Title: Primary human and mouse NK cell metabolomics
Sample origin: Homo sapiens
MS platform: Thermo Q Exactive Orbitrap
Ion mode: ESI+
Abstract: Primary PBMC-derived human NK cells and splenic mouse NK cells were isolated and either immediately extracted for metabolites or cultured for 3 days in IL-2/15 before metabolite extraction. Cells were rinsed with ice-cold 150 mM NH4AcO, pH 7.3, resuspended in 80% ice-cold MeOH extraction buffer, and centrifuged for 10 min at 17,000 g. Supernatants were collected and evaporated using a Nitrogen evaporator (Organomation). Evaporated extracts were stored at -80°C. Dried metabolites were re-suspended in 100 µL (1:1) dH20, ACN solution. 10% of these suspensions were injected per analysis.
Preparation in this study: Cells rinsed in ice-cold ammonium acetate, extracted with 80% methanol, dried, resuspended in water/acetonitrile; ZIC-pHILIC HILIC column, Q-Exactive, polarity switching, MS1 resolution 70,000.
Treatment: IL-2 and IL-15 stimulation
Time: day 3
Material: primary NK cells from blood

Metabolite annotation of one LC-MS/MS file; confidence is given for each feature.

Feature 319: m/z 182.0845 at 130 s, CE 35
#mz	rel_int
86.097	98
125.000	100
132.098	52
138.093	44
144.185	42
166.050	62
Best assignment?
Unassigned.

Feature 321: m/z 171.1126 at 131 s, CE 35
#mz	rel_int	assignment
72.045	5	C3H6NO+ (loss of C5H9NO)
83.086	2
89.071	6	C3H9N2O+ (loss of C5H6O)
108.081	2
114.092	4	C6H12NO+ (loss of C2H3NO)
125.108	57	C7H13N2+ (loss of CH2O2)
126.091	5	C7H12NO+ (loss of CH3NO)
142.087	4	C7H12NO2+ (loss of CH3N)
153.102	2
154.086	5	C8H12NO2+ (loss of NH3)
171.113	100	C8H15N2O2+ precursor
What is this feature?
Ion formula C8H15N2O2+; adduct and structure open.

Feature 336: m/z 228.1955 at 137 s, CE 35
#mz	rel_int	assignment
55.055	5	C4H7+ (loss of C9H19NO2)
65.050	4
67.055	27	C5H7+ (loss of C8H19NO2)
69.071	18	C5H9+ (loss of C8H17NO2)
81.070	39	C6H9+ (loss of C7H17NO2)
83.086	45	C6H11+ (loss of C7H15NO2)
85.066	6	C5H9O+ (loss of C8H17NO)
93.071	10	C7H9+ (loss of C6H17NO2)
95.086	100	C7H11+ (loss of C6H15NO2)
97.065	5	C6H9O+ (loss of C7H17NO)
97.102	25	C7H13+ (loss of C6H13NO2)
107.086	8	C8H11+ (loss of C5H15NO2)
109.102	60	C8H13+ (loss of C5H13NO2)
119.086	12	C9H11+ (loss of C4H15NO2)
123.117	8	C9H15+ (loss of C4H11NO2)
133.102	10	C10H13+ (loss of C3H13NO2)
147.117	8	C11H15+ (loss of C2H11NO2)
149.134	6	C11H17+ (loss of C2H9NO2)
151.149	6	C11H19+ (loss of C2H7NO2)
152.052	4
175.148	22	C13H19+ (loss of 2 H2O + NH3)
210.185	7	C13H24NO+ (loss of H2O)
Annotation?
Ion formula C13H26NO2+; adduct and structure open.

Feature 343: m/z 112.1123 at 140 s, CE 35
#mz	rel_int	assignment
67.055	6	C5H7+ (loss of C2H7N)
93.070	2
95.061	2
95.086	59	C7H11+ (loss of NH3)
112.112	100	C7H14N+ precursor
Annotation?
Ion formula C7H14N+; adduct and structure open.

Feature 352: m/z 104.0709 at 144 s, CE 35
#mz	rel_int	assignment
52.908	17
58.066	54	C3H8N+ (loss of CH2O2)
60.082	42	C3H10N+ (loss of CO2)
62.930	31
76.077	22	C3H10NO+ (loss of CO)
86.061	100	C4H8NO+ (loss of H2O)
92.948	17
99.857	17
104.071	65	C4H10NO2+ precursor
What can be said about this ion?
Likely formula C4H9NO2 ([M+H]+, ion C4H10NO2+).
Candidates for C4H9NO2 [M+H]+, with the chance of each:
3-aminoisobutanoic acid, CC(CN)C(=O)O: 0.22
not listed: 0.78
